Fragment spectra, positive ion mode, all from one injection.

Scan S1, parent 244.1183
peaks = [(244.1180, 100, "C11H18NO5+ precursor"), (208.0969, 65, "C11H14NO3+ loss of 2 H2O"), (100.0757, 22, "C5H10NO+"), (226.1076, 22, "C11H16NO4+ loss of H2O"), (112.0757, 15, "C6H10NO+"), (196.0969, 9, "C10H14NO3+ loss of CH4O2"), (97.0285, 6, "C5H5O2+"), (164.0707, 5, "C9H10NO2+ loss of C2H8O3"), (124.0757, 3, "C7H10NO+")]
ID: Composition C11H18NO5+; not identified further. Likely class: Organooxygen compounds. Eluted at 110 s.

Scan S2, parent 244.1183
peaks = [(244.1181, 100, "C11H18NO5+ precursor"), (208.0970, 63, "C11H14NO3+ loss of 2 H2O"), (226.1077, 22, "C11H16NO4+ loss of H2O"), (100.0758, 20, "C5H10NO+"), (112.0758, 16, "C6H10NO+"), (196.0969, 10, "C10H14NO3+ loss of CH4O2"), (97.0285, 6, "C5H5O2+"), (164.0706, 5, "C9H10NO2+ loss of C2H8O3"), (124.0758, 3, "C7H10NO+"), (84.0810, 3, "C5H10N+"), (136.0758, 3, "C8H10NO+")]
ID: Composition C11H18NO5+; not identified further. Likely class: Organooxygen compounds. Eluted at 116 s.

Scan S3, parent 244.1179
peaks = [(244.1171, 100, "C11H18NO5+ precursor"), (208.0970, 53, "C11H14NO3+ loss of 2 H2O"), (100.0758, 37, "C5H10NO+"), (226.1076, 30, "C11H16NO4+ loss of H2O"), (112.0758, 23, "C6H10NO+"), (196.0970, 14, "C10H14NO3+ loss of CH4O2"), (97.0285, 11, "C5H5O2+"), (164.0710, 4, "C9H10NO2+ loss of C2H8O3"), (84.0807, 3, "C5H10N+"), (124.0754, 3, "C7H10NO+"), (136.0752, 3, "C8H10NO+")]
ID: Composition C11H18NO5+; not identified further. Eluted at 142 s.
Candidates for C11H19NO6 [M+H-H2O]+, with the chance of each: O=C1CCCCN1CC1(O)OC(CO)C(O)C1O (in silico): 0.09; O=C1CCCCN1CC1(O)OCC(O)C(O)C1O (in silico): 0.04; something else: 0.87

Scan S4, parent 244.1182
peaks = [(244.1181, 100, "C11H18NO5+ precursor"), (208.0970, 69, "C11H14NO3+ loss of 2 H2O"), (226.1077, 23, "C11H16NO4+ loss of H2O"), (100.0758, 22, "C5H10NO+"), (112.0757, 16, "C6H10NO+"), (196.0968, 10, "C10H14NO3+ loss of CH4O2"), (97.0285, 6, "C5H5O2+"), (164.0708, 5, "C9H10NO2+ loss of C2H8O3"), (84.0809, 4, "C5H10N+"), (124.0759, 3, "C7H10NO+"), (136.0758, 3, "C8H10NO+")]
ID: Composition C11H18NO5+; not identified further. Eluted at 121 s.

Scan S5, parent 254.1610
peaks = [(254.1611, 100, "C11H20N5O2+ precursor"), (195.1129, 48, "C10H15N2O2+ loss of CH5N3"), (194.1289, 42, "C10H16N3O+ loss of CH4N2O"), (167.1181, 9, "C9H15N2O+ loss of C2H5N3O"), (176.0819, 7, "C9H10N3O+ loss of C2H10N2O"), (237.1351, 6, "C11H17N4O2+ loss of NH3"), (236.1026, 5), (162.0662, 5, "C8H8N3O+ loss of C3H12N2O"), (166.1337, 4, "C9H16N3+ loss of C2H4N2O2"), (150.0662, 4, "C7H8N3O+"), (222.0875, 4), (206.0928, 3), (220.1080, 3)]
ID: C11H20N5O2+; most likely C11H19N5O2 as [M+H]+. No structure assigned. Likely class: Carboxylic acids and derivatives. Eluted at 96 s.
Candidates for C11H19N5O2 [M+H]+, with the chance of each: Verpacamide A, NC(N)=NCCCC1NC(=O)C2CCCN2C1=O: 0.40; something else: 0.60

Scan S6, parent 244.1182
peaks = [(244.1180, 100, "C11H18NO5+ precursor"), (208.0970, 66, "C11H14NO3+ loss of 2 H2O"), (226.1076, 23, "C11H16NO4+ loss of H2O"), (100.0757, 21, "C5H10NO+"), (112.0757, 15, "C6H10NO+"), (196.0969, 11, "C10H14NO3+ loss of CH4O2"), (97.0285, 5, "C5H5O2+"), (164.0707, 5, "C9H10NO2+ loss of C2H8O3"), (124.0758, 3, "C7H10NO+")]
ID: Composition C11H18NO5+; not identified further. Eluted at 126 s.

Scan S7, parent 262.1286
peaks = [(244.1182, 100, "C11H18NO5+ loss of H2O"), (208.0970, 58, "C11H14NO3+ loss of 3 H2O"), (100.0758, 31, "C5H10NO+"), (226.1078, 26, "C11H16NO4+ loss of 2 H2O"), (112.0758, 19, "C6H10NO+"), (196.0970, 13, "C10H14NO3+ loss of CH6O3"), (97.0286, 9, "C5H5O2+"), (164.0706, 5, "C9H10NO2+ loss of C2H10O4")]
ID: C11H20NO6+; most likely C11H19NO6 as [M+H]+. No structure assigned. Eluted at 119 s.
Candidates for C11H19NO6 [M+H]+, with the chance of each: O=C1CCCCN1CC1(O)OC(CO)C(O)C1O (in silico): 0.12; CC1CCC(=O)N1CC1(O)OCC(O)C(O)C1O: 0.07; O=C1CCCCN1CC1(O)OCC(O)C(O)C1O (in silico): 0.05; O=C1CCCCN1C1OC(CO)C(O)C(O)C1O: 0.05; something else: 0.71

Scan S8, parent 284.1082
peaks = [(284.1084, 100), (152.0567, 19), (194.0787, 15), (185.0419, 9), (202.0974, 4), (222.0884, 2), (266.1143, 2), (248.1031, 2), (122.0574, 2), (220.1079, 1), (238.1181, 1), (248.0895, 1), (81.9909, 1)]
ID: No confident match or formula. Eluted at 104 s.

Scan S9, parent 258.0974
peaks = [(184.0970, 100, "C9H14NO3+ loss of C2H2O3"), (138.0914, 58, "C8H12NO+"), (166.0862, 47, "C9H12NO2+ loss of C2H4O4"), (212.0917, 27, "C10H14NO4+ loss of CH2O2"), (229.9975, 19), (258.0958, 15, "C11H16NO6+ precursor"), (186.0077, 14), (100.0758, 10, "C5H10NO+"), (167.9970, 9)]
ID: C11H16NO6+; most likely C11H15NO6 as [M+H]+. No structure assigned. Eluted at 133 s.
Candidates for C11H15NO6 [M+H]+, with the chance of each: 2-(3,4-dimethyl-2,5-dioxopyrrolidin-1-yl)pentanedioic acid, CC1C(=O)N(C(CCC(=O)O)C(=O)O)C(=O)C1C: 0.12; 2-(4-methyl-2,6-dioxopiperidin-1-yl)pentanedioic acid, CC1CC(=O)N(C(CCC(=O)O)C(=O)O)C(=O)C1: 0.10; O=C(O)C(=O)CCCCN1C(=O)CCC1C(=O)O (in silico): 0.06; something else: 0.72

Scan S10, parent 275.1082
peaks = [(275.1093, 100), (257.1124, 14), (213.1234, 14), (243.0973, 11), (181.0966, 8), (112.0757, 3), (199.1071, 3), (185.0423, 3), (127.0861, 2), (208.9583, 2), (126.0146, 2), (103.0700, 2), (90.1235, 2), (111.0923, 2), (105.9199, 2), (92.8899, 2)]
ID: Unknown. Eluted at 105 s.

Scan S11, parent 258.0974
peaks = [(184.0972, 100, "C9H14NO3+ loss of C2H2O3"), (138.0915, 66, "C8H12NO+"), (166.0863, 43, "C9H12NO2+ loss of C2H4O4"), (212.0918, 25, "C10H14NO4+ loss of CH2O2"), (100.0759, 12, "C5H10NO+"), (258.0963, 12, "C11H16NO6+ precursor"), (229.9964, 10), (186.0073, 7)]
ID: C11H16NO6+; most likely C11H15NO6 as [M+H]+. No structure assigned. Eluted at 143 s.
Candidates for C11H15NO6 [M+H]+, with the chance of each: 2-(3,4-dimethyl-2,5-dioxopyrrolidin-1-yl)pentanedioic acid, CC1C(=O)N(C(CCC(=O)O)C(=O)O)C(=O)C1C: 0.12; 2-(4-methyl-2,6-dioxopiperidin-1-yl)pentanedioic acid, CC1CC(=O)N(C(CCC(=O)O)C(=O)O)C(=O)C1: 0.10; O=C(O)C(=O)CCCCN1C(=O)CCC1C(=O)O (in silico): 0.06; something else: 0.72

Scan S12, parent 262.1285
peaks = [(244.1182, 100, "C11H18NO5+ loss of H2O"), (208.0970, 48, "C11H14NO3+ loss of 3 H2O"), (226.1076, 24, "C11H16NO4+ loss of 2 H2O"), (100.0758, 23, "C5H10NO+"), (112.0759, 18, "C6H10NO+"), (196.0966, 10, "C10H14NO3+ loss of CH6O3"), (97.0287, 8, "C5H5O2+")]
ID: C11H20NO6+; most likely C11H19NO6 as [M+H]+. No structure assigned. Eluted at 114 s.
Candidates for C11H19NO6 [M+H]+, with the chance of each: O=C1CCCCN1CC1(O)OC(CO)C(O)C1O (in silico): 0.12; CC1CCC(=O)N1CC1(O)OCC(O)C(O)C1O: 0.07; O=C1CCCCN1CC1(O)OCC(O)C(O)C1O (in silico): 0.05; O=C1CCCCN1C1OC(CO)C(O)C(O)C1O: 0.05; something else: 0.71

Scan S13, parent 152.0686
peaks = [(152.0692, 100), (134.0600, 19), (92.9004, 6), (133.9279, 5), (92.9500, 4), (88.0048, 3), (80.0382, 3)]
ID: No confident match or formula. Eluted at 98 s.

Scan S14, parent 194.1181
peaks = [(194.1181, 100, "C11H16NO2+ precursor"), (135.0441, 47, "C8H7O2+ loss of C3H9N"), (107.0491, 3, "C7H7O+ loss of C4H9NO")]
ID: Composition C11H16NO2+; not identified further. Eluted at 140 s.

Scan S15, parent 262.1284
peaks = [(244.1180, 100, "C11H18NO5+ loss of H2O"), (208.0970, 53, "C11H14NO3+ loss of 3 H2O"), (100.0758, 33, "C5H10NO+"), (226.1074, 27, "C11H16NO4+ loss of 2 H2O"), (112.0757, 18, "C6H10NO+"), (196.0969, 14, "C10H14NO3+ loss of CH6O3"), (97.0284, 9, "C5H5O2+"), (164.0707, 4, "C9H10NO2+ loss of C2H10O4")]
ID: C11H20NO6+; most likely C11H19NO6 as [M+H]+. No structure assigned. Likely class: Organooxygen compounds. Eluted at 124 s.
Candidates for C11H19NO6 [M+H]+, with the chance of each: O=C1CCCCN1CC1(O)OC(CO)C(O)C1O (in silico): 0.12; CC1CCC(=O)N1CC1(O)OCC(O)C(O)C1O: 0.07; O=C1CCCCN1CC1(O)OCC(O)C(O)C1O (in silico): 0.05; O=C1CCCCN1C1OC(CO)C(O)C(O)C1O: 0.05; something else: 0.71

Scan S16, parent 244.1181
peaks = [(244.1178, 100, "C11H18NO5+ precursor"), (208.0970, 63, "C11H14NO3+ loss of 2 H2O"), (100.0757, 26, "C5H10NO+"), (226.1077, 25, "C11H16NO4+ loss of H2O"), (112.0757, 17, "C6H10NO+"), (196.0968, 13, "C10H14NO3+ loss of CH4O2"), (97.0285, 8, "C5H5O2+"), (164.0707, 5, "C9H10NO2+ loss of C2H8O3"), (84.0810, 3, "C5H10N+"), (124.0759, 3, "C7H10NO+")]
ID: Composition C11H18NO5+; not identified further. Likely class: Organooxygen compounds. Eluted at 137 s.

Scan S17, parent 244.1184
peaks = [(244.1181, 100, "C11H18NO5+ precursor"), (208.0970, 63, "C11H14NO3+ loss of 2 H2O"), (226.1072, 29, "C11H16NO4+ loss of H2O"), (100.0758, 29, "C5H10NO+"), (196.0970, 18, "C10H14NO3+ loss of CH4O2"), (112.0759, 16, "C6H10NO+"), (97.0284, 11, "C5H5O2+"), (124.0760, 3, "C7H10NO+"), (164.0708, 3, "C9H10NO2+ loss of C2H8O3"), (84.0810, 3, "C5H10N+")]
ID: Composition C11H18NO5+; not identified further. Likely class: Organooxygen compounds. Eluted at 105 s.
Candidates for C11H19NO6 [M+H-H2O]+, with the chance of each: O=C1CCCCN1CC1(O)OC(CO)C(O)C1O (in silico): 0.09; O=C1CCCCN1CC1(O)OCC(O)C(O)C1O (in silico): 0.04; something else: 0.87

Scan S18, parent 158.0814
peaks = [(158.0814, 100, "C7H12NO3+ precursor"), (112.0757, 72, "C6H10NO+ loss of CH2O2"), (84.0446, 18, "C4H6NO+ loss of C3H6O2"), (111.9684, 17), (125.0026, 13), (106.9922, 7), (129.9791, 7), (97.0077, 6), (88.9525, 5), (130.0862, 4, "C6H12NO2+ loss of CO")]
ID: [M+H]+ of C7H11NO3: N-acetylproline, CC(=O)N1CCCC1C(=O)O. Eluted at 125 s.
Candidates for C7H11NO3 [M+H]+, with the chance of each: N-acetylproline, CC(=O)N1CCCC1C(=O)O: 0.91; something else: 0.09

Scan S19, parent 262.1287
peaks = [(244.1180, 100, "C11H18NO5+ loss of H2O"), (208.0970, 60, "C11H14NO3+ loss of 3 H2O"), (100.0758, 29, "C5H10NO+"), (226.1075, 25, "C11H16NO4+ loss of 2 H2O"), (112.0758, 22, "C6H10NO+"), (196.0968, 17, "C10H14NO3+ loss of CH6O3"), (97.0285, 9, "C5H5O2+"), (164.0711, 5, "C9H10NO2+ loss of C2H10O4")]
ID: C11H20NO6+; most likely C11H19NO6 as [M+H]+. No structure assigned. Eluted at 134 s.
Candidates for C11H19NO6 [M+H]+, with the chance of each: O=C1CCCCN1CC1(O)OC(CO)C(O)C1O (in silico): 0.12; CC1CCC(=O)N1CC1(O)OCC(O)C(O)C1O: 0.07; O=C1CCCCN1CC1(O)OCC(O)C(O)C1O (in silico): 0.05; O=C1CCCCN1C1OC(CO)C(O)C(O)C1O: 0.05; something else: 0.71

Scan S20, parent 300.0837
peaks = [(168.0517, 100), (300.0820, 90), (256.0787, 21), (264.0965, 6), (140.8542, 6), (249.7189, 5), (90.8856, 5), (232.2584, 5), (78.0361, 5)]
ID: Not annotated. Eluted at 130 s.

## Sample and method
Source: Fusarium culmorum
Instrument: Q-Exactive
Study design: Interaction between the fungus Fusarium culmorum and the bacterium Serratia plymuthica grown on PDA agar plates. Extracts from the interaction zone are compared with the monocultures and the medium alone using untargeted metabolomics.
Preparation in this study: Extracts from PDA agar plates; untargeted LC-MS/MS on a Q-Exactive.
Sample: medium: PDA agar; treatment: monoculture
Project: Fusarium - Serratia Interaction
Tags: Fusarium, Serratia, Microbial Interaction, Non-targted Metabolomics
